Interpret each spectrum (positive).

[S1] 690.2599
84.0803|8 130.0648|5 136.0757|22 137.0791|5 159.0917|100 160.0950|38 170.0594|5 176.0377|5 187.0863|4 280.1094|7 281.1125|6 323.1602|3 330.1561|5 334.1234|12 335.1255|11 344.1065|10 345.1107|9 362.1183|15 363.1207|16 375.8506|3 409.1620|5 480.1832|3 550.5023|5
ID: Ion C35H40N5O8S+, likely [M+H]+ of C35H39N5O8S; structure open. Class: Polypeptides. Retention time: 367 s.
Peak formulas, by exact mass: 330.1561: C16H20N5O3+ | 281.1125: C13H17N2O5+ | 187.0863: C11H11N2O+ | 176.0377: C6H10NO3S+ | 159.0917: C10H11N2+ | 136.0757: C8H10NO+ | 130.0648: C9H8N+ | 84.0803: C5H10N+
Structure candidates for C35H39N5O8S [M+H]+, most likely first: CS(=O)CCC(NC=O)C(=O)NC(Cc1c[nH]c2ccccc12)C(=O)NC(Cc1ccc(O)cc1)C(=O)NC(Cc1ccccc1)C(=O)O (in silico), p=15% | something else, p=85%

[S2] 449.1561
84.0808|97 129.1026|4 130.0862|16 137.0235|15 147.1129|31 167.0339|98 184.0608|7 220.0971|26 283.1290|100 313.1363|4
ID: Ion C21H25N2O9+, likely [M+H]+ of C21H24N2O9; structure open. Class: Benzene and substituted derivatives. Retention time: 368 s.
Peak formulas, by exact mass: 283.1290: C13H19N2O5+ | 220.0971: C12H14NO3+ | 184.0608: C8H10NO4+ | 167.0339: C8H7O4+ | 147.1129: C6H15N2O2+ | 137.0235: C7H5O3+ | 130.0862: C6H12NO2+ | 129.1026: C6H13N2O+ | 84.0808: C5H10N+

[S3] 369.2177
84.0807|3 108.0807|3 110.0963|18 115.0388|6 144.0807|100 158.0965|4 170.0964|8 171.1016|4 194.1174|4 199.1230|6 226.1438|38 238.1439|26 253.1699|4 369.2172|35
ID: [M+H]+ of Hirsutine (C22H28N2O3); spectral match. CCC1CN2CCc3c([nH]c4ccccc34)C2CC1C(=COC)C(=O)OC. Compound class: Corynanthean-type alkaloids. Retention time: 369 s.
Peak formulas, by exact mass: 369.2172: precursor | 253.1699: C17H21N2+ from *C1CC2c3[nH]c4ccccc4c3CCN2CC1CC | 238.1439: C13H20NO3+ | 226.1438: C12H20NO3+ | 199.1230: C13H15N2+ | 194.1174: C11H16NO2+ | 171.1016: C9H15O3+ | 170.0964: C12H12N+ | 158.0965: C11H12N+ | 144.0807: C10H10N+ | 115.0388: C5H7O3+ from *C(=COC)C(=O)OC | 110.0963: C7H12N+ | 108.0807: C7H10N+ | 84.0807: C5H10N+ tetrahydropyridinium (piperidine type)

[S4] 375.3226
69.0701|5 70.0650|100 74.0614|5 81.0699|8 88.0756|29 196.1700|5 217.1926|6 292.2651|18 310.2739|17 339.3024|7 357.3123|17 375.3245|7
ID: Ion C20H43N2O4+, likely [M+H]+ of C20H42N2O4; structure open. Retention time: 370 s.
Peak formulas, by exact mass: 375.3245: precursor | 357.3123: C20H41N2O3+ (H2O lost) | 310.2739: C19H36NO2+ (CH7NO2 lost) | 196.1700: C12H22NO+ | 88.0756: C4H10NO+ | 81.0699: C6H9+ | 70.0650: C4H8N+ | 69.0701: C5H9+

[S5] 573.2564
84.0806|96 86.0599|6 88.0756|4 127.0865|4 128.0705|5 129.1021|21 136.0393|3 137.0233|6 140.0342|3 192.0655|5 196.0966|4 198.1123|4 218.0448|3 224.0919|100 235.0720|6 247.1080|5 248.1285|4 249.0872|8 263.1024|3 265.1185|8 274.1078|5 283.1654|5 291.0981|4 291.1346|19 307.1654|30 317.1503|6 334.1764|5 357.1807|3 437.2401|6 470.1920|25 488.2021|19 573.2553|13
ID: Ion C28H37N4O9+, likely [M+H]+ of C28H36N4O9; structure open. Retention time: 372 s.
Peak formulas, by exact mass: 573.2553: precursor | 488.2021: C24H30N3O8+ (C4H7NO lost) | 470.1920: C24H28N3O7+ | 437.2401: C21H33N4O6+ | 334.1764: C17H24N3O4+ | 317.1503: C17H21N2O4+ | 307.1654: C16H23N2O4+ | 291.1346: C15H19N2O4+ | 291.0981: C14H15N2O5+ | 283.1654: C14H23N2O4+ | 274.1078: C15H16NO4+ | 265.1185: C13H17N2O4+ | 249.0872: C12H13N2O4+ | 248.1285: C14H18NO3+ | 247.1080: C13H15N2O3+ | 235.0720: C11H11N2O4+ | 224.0919: C11H14NO4+ | 198.1123: C10H16NO3+ | 196.0966: C10H14NO3+ | 192.0655: C10H10NO3+ | 137.0233: C7H5O3+ | 129.1021: C6H13N2O+ | 128.0705: C6H10NO2+ | 127.0865: C6H11N2O+ | 86.0599: C4H8NO+ | 84.0806: C5H10N+

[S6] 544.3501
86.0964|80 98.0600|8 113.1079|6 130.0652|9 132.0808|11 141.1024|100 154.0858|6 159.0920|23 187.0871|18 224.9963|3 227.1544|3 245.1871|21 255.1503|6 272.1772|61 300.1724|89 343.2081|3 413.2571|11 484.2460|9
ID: Ion C29H46N5O5+, likely [M+H]+ of C29H45N5O5; structure open. Retention time: 374 s.
Peak formulas, by exact mass: 300.1724: C19H24O3+• | 272.1772: C18H24O2+• | 187.0871: C11H11N2O+ | 159.0920: C10H11N2+ | 154.0858: C8H12NO2+ | 141.1024: C7H13N2O+ | 132.0808: C9H10N+ | 130.0652: C9H8N+ | 113.1079: C6H13N2+ | 98.0600: C5H8NO+ | 86.0964: C5H12N+

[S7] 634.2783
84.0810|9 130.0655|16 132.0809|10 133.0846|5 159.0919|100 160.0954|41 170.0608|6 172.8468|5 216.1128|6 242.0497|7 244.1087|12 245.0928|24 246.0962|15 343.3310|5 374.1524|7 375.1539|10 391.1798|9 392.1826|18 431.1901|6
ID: Ion C35H36N7O5+, likely [M+H]+ of C35H35N7O5; structure open. Class: Polypeptides. Retention time: 374 s.
Peak formulas, by exact mass: 392.1826: C20H22N7O2+ | 391.1798: C27H23N2O+ | 246.0962: C8H14N4O5+• | 245.0928: C13H13N2O3+ | 244.1087: C13H14N3O2+ | 216.1128: C12H14N3O+ | 170.0608: C11H8NO+ | 159.0919: C10H11N2+ | 132.0809: C9H10N+ | 130.0655: C9H8N+ | 84.0810: C5H10N+

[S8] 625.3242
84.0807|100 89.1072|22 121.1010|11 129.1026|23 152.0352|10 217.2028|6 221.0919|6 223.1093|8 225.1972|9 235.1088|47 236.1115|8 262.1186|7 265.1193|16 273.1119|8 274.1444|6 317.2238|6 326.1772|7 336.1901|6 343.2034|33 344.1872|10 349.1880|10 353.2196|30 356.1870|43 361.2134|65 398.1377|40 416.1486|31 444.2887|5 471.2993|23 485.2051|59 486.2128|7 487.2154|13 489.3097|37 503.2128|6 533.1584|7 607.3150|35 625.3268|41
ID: C36H44F3N2O4+ fits the precursor and fragments; [M+H]+ of C36H43F3N2O4. Structure not assigned. Retention time: 374 s.
Peak formulas, by exact mass: 625.3268: precursor | 607.3150: C36H42F3N2O3+ (H2O lost) | 487.2154: C30H30FNO4+• | 485.2051: C27H28F3N2O3+ | 398.1377: C23H19F3NO2+ | 356.1870: C21H26NO4+ | 353.2196: C20H28F3N2+ | 349.1880: C20H24F3N2+ | 344.1872: C23H24N2O+• | 343.2034: C17H28FN2O4+ | 326.1772: C17H25FNO4+ | 317.2238: C16H30FN2O3+ | 273.1119: C16H17O4+ | 235.1088: C9H16FN2O4+ | 223.1093: C8H16FN2O4+ | 221.0919: C11H13N2O3+ | 129.1026: C6H13N2O+ | 121.1010: C9H13+ | 89.1072: C4H13N2+ | 84.0807: C5H10N+

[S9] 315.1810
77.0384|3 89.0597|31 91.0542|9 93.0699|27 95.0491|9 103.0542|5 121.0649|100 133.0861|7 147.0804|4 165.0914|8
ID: The ion is C16H27O6+. Class: Phenol ethers. Retention time: 375 s.
Peak formulas, by exact mass: 165.0914: C10H13O2+ | 147.0804: C10H11O+ | 133.0861: C6H13O3+ | 121.0649: C8H9O+ | 103.0542: C8H7+ | 95.0491: C6H7O+ | 93.0699: C7H9+ | 91.0542: C7H7+ | 89.0597: C4H9O2+

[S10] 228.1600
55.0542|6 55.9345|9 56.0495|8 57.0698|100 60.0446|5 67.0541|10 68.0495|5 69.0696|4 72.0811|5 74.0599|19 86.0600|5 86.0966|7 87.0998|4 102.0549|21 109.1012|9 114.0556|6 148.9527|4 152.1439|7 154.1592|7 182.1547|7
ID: Ion C12H22NO3+, likely [M+H]+ of C12H21NO3; structure open. Class: Carboxylic acids and derivatives. Retention time: 377 s.
Peak formulas, by exact mass: 182.1547: C11H20NO+ (CH2O2 lost) | 154.1592: C10H20N+ (C2H2O3 lost) | 152.1439: C10H18N+ (C2H4O3 lost) | 114.0556: C5H8NO2+ | 109.1012: C8H13+ | 102.0549: C4H8NO2+ | 86.0966: C5H12N+ | 86.0600: C4H8NO+ | 74.0599: C3H8NO+ | 72.0811: C4H10N+ | 69.0696: C5H9+ | 68.0495: C4H6N+ | 67.0541: C5H7+ | 60.0446: C2H6NO+ | 57.0698: C4H9+ | 56.0495: C3H6N+ | 55.0542: C4H7+
Structure candidates, most likely first: C8-homoserine lactone, CCCCCCCC(=O)NC1CCOC1=O as [M+H]+, p=30% | N-(octanoyl)-homoserine, CCCCCCCC(=O)NC(CCO)C(=O)O as [M+H-H2O]+, p=4% | something else, p=66%

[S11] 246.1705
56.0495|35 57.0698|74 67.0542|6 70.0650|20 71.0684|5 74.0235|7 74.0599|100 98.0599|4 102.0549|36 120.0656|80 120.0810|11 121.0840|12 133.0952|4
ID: The ion is C12H24NO4+. Class: Carboxylic acids and derivatives. Retention time: 377 s.
Peak formulas, by exact mass: 120.0810: C8H10N+ | 120.0656: C4H10NO3+ | 102.0549: C4H8NO2+ | 98.0599: C5H8NO+ | 74.0599: C3H8NO+ | 74.0235: C2H4NO2+ | 70.0650: C4H8N+ | 67.0542: C5H7+ | 57.0698: C4H9+ | 56.0495: C3H6N+

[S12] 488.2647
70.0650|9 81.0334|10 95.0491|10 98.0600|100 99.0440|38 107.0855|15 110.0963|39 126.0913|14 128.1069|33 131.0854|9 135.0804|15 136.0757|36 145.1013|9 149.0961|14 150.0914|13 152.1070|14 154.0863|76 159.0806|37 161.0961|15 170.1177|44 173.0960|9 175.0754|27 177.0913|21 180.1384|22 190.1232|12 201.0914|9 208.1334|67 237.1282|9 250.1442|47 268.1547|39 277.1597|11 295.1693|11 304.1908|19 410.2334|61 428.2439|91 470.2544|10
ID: The ion is C27H38NO7+. Retention time: 378 s.
Peak formulas, by exact mass: 470.2544: C27H36NO6+ (H2O lost) | 428.2439: C25H34NO5+ (C2H4O2 lost) | 410.2334: C25H32NO4+ (C2H6O3 lost) | 304.1908: C18H26NO3+ | 295.1693: C20H23O2+ | 277.1597: C20H21O+ | 268.1547: C14H22NO4+ | 250.1442: C14H20NO3+ | 237.1282: C17H17O+ | 208.1334: C12H18NO2+ | 201.0914: C13H13O2+ | 190.1232: C12H16NO+ | 180.1384: C11H18NO+ | 177.0913: C11H13O2+ | 175.0754: C11H11O2+ | 173.0960: C12H13O+ | 170.1177: C9H16NO2+ | 161.0961: C11H13O+ | 159.0806: C11H11O+ | 154.0863: C8H12NO2+ | 152.1070: C9H14NO+ | 150.0914: C9H12NO+ | 149.0961: C10H13O+ | 145.1013: C11H13+ | 136.0757: C8H10NO+ | 135.0804: C9H11O+ | 131.0854: C10H11+ | 128.1069: C7H14NO+ | 126.0913: C7H12NO+ | 110.0963: C7H12N+ | 107.0855: C8H11+ | 99.0440: C5H7O2+ | 98.0600: C5H8NO+ | 95.0491: C6H7O+ | 81.0334: C5H5O+ | 70.0650: C4H8N+

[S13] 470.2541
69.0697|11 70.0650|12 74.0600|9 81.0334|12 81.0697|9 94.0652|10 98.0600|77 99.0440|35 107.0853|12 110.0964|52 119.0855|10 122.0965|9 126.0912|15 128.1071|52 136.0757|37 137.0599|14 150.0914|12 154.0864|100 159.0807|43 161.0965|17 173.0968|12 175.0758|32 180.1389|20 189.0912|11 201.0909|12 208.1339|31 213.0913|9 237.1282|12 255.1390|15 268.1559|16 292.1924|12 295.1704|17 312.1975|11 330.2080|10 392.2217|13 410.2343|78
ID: The ion is C27H36NO6+. Retention time: 379 s.
Peak formulas, by exact mass: 392.2217: C25H30NO3+ (C2H6O3 lost) | 295.1704: C20H23O2+ | 237.1282: C17H17O+ | 213.0913: C14H13O2+ | 208.1339: C12H18NO2+ | 201.0909: C13H13O2+ | 189.0912: C12H13O2+ | 180.1389: C11H18NO+ | 175.0758: C11H11O2+ | 173.0968: C12H13O+ | 161.0965: C11H13O+ | 159.0807: C11H11O+ | 154.0864: C8H12NO2+ | 150.0914: C9H12NO+ | 137.0599: C8H9O2+ | 136.0757: C8H10NO+ | 128.1071: C7H14NO+ | 126.0912: C7H12NO+ | 122.0965: C8H12N+ | 119.0855: C9H11+ | 110.0964: C7H12N+ | 107.0853: C8H11+ | 99.0440: C5H7O2+ | 98.0600: C5H8NO+ | 94.0652: C6H8N+ | 81.0697: C6H9+ | 81.0334: C5H5O+ | 74.0600: C3H8NO+ | 70.0650: C4H8N+ | 69.0697: C5H9+

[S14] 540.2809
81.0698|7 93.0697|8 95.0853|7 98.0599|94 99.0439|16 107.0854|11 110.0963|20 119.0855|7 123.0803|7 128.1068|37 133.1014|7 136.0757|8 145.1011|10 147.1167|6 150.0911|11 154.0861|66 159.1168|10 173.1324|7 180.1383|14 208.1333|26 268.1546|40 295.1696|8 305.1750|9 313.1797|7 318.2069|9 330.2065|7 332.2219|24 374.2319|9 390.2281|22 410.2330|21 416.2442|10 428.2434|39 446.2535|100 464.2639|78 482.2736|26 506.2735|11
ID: The ion is C27H42NO10+. Retention time: 380 s.
Peak formulas, by exact mass: 482.2736: C25H40NO8+ (C2H2O2 lost) | 464.2639: C25H38NO7+ (C2H4O3 lost) | 446.2535: C25H36NO6+ (C2H6O4 lost) | 428.2434: C25H34NO5+ | 416.2442: C24H34NO5+ | 410.2330: C25H32NO4+ | 390.2281: C22H32NO5+ | 374.2319: C22H32NO4+ | 332.2219: C20H30NO3+ | 330.2065: C20H28NO3+ | 318.2069: C19H28NO3+ | 313.1797: C20H25O3+ | 305.1750: C18H25O4+ | 295.1696: C20H23O2+ | 268.1546: C14H22NO4+ | 208.1333: C12H18NO2+ | 180.1383: C11H18NO+ | 173.1324: C13H17+ | 159.1168: C12H15+ | 154.0861: C8H12NO2+ | 150.0911: C9H12NO+ | 147.1167: C11H15+ | 145.1011: C11H13+ | 136.0757: C8H10NO+ | 133.1014: C10H13+ | 128.1068: C7H14NO+ | 123.0803: C8H11O+ | 119.0855: C9H11+ | 110.0963: C7H12N+ | 107.0854: C8H11+ | 99.0439: C5H7O2+ | 98.0599: C5H8NO+ | 95.0853: C7H11+ | 93.0697: C7H9+ | 81.0698: C6H9+

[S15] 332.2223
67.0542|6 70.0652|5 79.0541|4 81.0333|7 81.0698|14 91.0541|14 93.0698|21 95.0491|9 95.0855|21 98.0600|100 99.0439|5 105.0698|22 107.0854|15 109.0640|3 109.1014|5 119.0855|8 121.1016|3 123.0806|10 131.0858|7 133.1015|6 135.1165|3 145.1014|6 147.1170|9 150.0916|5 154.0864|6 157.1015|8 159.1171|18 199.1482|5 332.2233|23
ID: The ion is C20H30NO3+. Retention time: 381 s.
Peak formulas, by exact mass: 332.2233: precursor | 199.1482: C15H19+ | 159.1171: C12H15+ | 157.1015: C12H13+ | 154.0864: C8H12NO2+ | 150.0916: C9H12NO+ | 147.1170: C11H15+ | 145.1014: C11H13+ | 133.1015: C10H13+ | 131.0858: C10H11+ | 123.0806: C8H11O+ | 119.0855: C9H11+ | 109.1014: C8H13+ | 107.0854: C8H11+ | 105.0698: C8H9+ | 99.0439: C5H7O2+ | 98.0600: C5H8NO+ | 95.0855: C7H11+ | 95.0491: C6H7O+ | 93.0698: C7H9+ | 91.0541: C7H7+ | 81.0698: C6H9+ | 81.0333: C5H5O+ | 70.0652: C4H8N+ | 67.0542: C5H7+

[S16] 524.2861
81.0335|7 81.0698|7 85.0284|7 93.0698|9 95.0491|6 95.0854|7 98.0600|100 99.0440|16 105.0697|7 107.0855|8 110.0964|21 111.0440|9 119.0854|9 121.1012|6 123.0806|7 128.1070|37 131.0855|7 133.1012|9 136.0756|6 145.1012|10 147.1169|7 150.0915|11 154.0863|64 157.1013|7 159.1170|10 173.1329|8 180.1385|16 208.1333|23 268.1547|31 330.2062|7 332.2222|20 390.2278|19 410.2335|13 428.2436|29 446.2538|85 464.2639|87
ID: Ion C27H42NO9+, likely [M+H]+ of C27H41NO9; structure open. Retention time: 383 s.
Peak formulas, by exact mass: 464.2639: C25H38NO7+ (C2H4O2 lost) | 446.2538: C25H36NO6+ (C2H6O3 lost) | 428.2436: C25H34NO5+ (C2H8O4 lost) | 410.2335: C25H32NO4+ | 390.2278: C22H32NO5+ | 332.2222: C20H30NO3+ | 330.2062: C20H28NO3+ | 268.1547: C14H22NO4+ | 208.1333: C12H18NO2+ | 180.1385: C11H18NO+ | 173.1329: C13H17+ | 159.1170: C12H15+ | 157.1013: C12H13+ | 154.0863: C8H12NO2+ | 150.0915: C9H12NO+ | 147.1169: C11H15+ | 145.1012: C11H13+ | 136.0756: C8H10NO+ | 133.1012: C10H13+ | 131.0855: C10H11+ | 128.1070: C7H14NO+ | 123.0806: C8H11O+ | 121.1012: C9H13+ | 119.0854: C9H11+ | 111.0440: C6H7O2+ | 110.0964: C7H12N+ | 107.0855: C8H11+ | 105.0697: C8H9+ | 99.0440: C5H7O2+ | 98.0600: C5H8NO+ | 95.0854: C7H11+ | 95.0491: C6H7O+ | 93.0698: C7H9+ | 85.0284: C4H5O2+ | 81.0698: C6H9+ | 81.0335: C5H5O+
Structure candidates, most likely first: CC(=O)OC(C)C=CC(=O)NC1CC(C)C(CC=C(C)C=CC2OC(C)(O)C(O)C3(CO3)C2O)OC1C as [M+H]+, p=18% | CC(=O)OC(C)C=CC(=O)NC1CC(C)C(CC=C(C)C=CC2OC(C)(O)C(O)C(O)(CO)C2O)OC1C as [M+H-H2O]+, p=9% | something else, p=73%

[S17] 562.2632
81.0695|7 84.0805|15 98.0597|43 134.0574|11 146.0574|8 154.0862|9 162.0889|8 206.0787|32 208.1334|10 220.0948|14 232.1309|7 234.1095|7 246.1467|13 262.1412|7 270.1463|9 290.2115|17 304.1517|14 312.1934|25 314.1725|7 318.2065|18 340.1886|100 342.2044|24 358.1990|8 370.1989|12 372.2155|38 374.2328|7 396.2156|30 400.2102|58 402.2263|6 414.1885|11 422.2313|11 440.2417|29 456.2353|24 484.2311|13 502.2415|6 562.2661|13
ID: Ion C27H41NNaO10+, likely [M+Na]+ of C27H41NO10; structure open. Retention time: 385 s.
Peak formulas, by exact mass: 562.2661: precursor | 502.2415: C25H37NNaO8+ (C2H4O2 lost) | 484.2311: C25H35NNaO7+ (C2H6O3 lost) | 456.2353: C24H35NNaO6+ | 414.1885: C21H29NNaO6+ | 400.2102: C21H31NNaO5+ | 374.2328: C22H32NO4+ | 372.2155: C20H31NNaO4+ | 370.1989: C20H29NNaO4+ | 358.1990: C19H29NNaO4+ | 342.2044: C19H29NNaO3+ | 340.1886: C19H27NNaO3+ | 318.2065: C19H28NO3+ | 314.1725: C17H25NNaO3+ | 312.1934: C18H27NNaO2+ | 304.1517: C15H23NNaO4+ | 290.2115: C18H28NO2+ | 270.1463: C15H21NNaO2+ | 262.1412: C13H21NNaO3+ | 246.1467: C13H21NNaO2+ | 234.1095: C11H17NNaO3+ | 232.1309: C12H19NNaO2+ | 220.0948: C10H15NNaO3+ | 208.1334: C12H18NO2+ | 206.0787: C9H13NNaO3+ | 162.0889: C8H13NNaO+ | 154.0862: C8H12NO2+ | 146.0574: C7H9NNaO+ | 134.0574: C6H9NNaO+ | 98.0597: C5H8NO+ | 84.0805: C5H10N+ | 81.0695: C6H9+

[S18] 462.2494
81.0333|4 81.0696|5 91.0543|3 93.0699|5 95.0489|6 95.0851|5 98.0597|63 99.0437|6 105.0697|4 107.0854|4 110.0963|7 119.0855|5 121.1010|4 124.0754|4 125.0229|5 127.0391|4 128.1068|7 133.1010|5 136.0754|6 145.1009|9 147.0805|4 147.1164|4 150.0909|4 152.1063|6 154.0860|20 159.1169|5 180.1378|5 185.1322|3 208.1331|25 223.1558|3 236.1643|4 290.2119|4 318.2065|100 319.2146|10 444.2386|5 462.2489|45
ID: The ion is C25H36NO7+. Retention time: 385 s.
Peak formulas, by exact mass: 462.2489: precursor | 444.2386: C25H34NO6+ (H2O lost) | 319.2146: C19H29NO3+• | 318.2065: C19H28NO3+ | 290.2119: C18H28NO2+ | 236.1643: C14H22NO2+ | 208.1331: C12H18NO2+ | 180.1378: C11H18NO+ | 159.1169: C12H15+ | 154.0860: C8H12NO2+ | 152.1063: C9H14NO+ | 150.0909: C9H12NO+ | 145.1009: C11H13+ | 136.0754: C8H10NO+ | 133.1010: C10H13+ | 128.1068: C7H14NO+ | 127.0391: C6H7O3+ | 125.0229: C6H5O3+ | 121.1010: C9H13+ | 119.0855: C9H11+ | 110.0963: C7H12N+ | 107.0854: C8H11+ | 99.0437: C5H7O2+ | 98.0597: C5H8NO+ | 95.0851: C7H11+ | 95.0489: C6H7O+ | 93.0699: C7H9+ | 81.0696: C6H9+

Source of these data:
Organism or sample type: Burkholderia
MS platform: Orbitrap ID-X
Method: Orbitrap ID-X LC-MS/MS
Medium: M9
Extract: butanol
Study: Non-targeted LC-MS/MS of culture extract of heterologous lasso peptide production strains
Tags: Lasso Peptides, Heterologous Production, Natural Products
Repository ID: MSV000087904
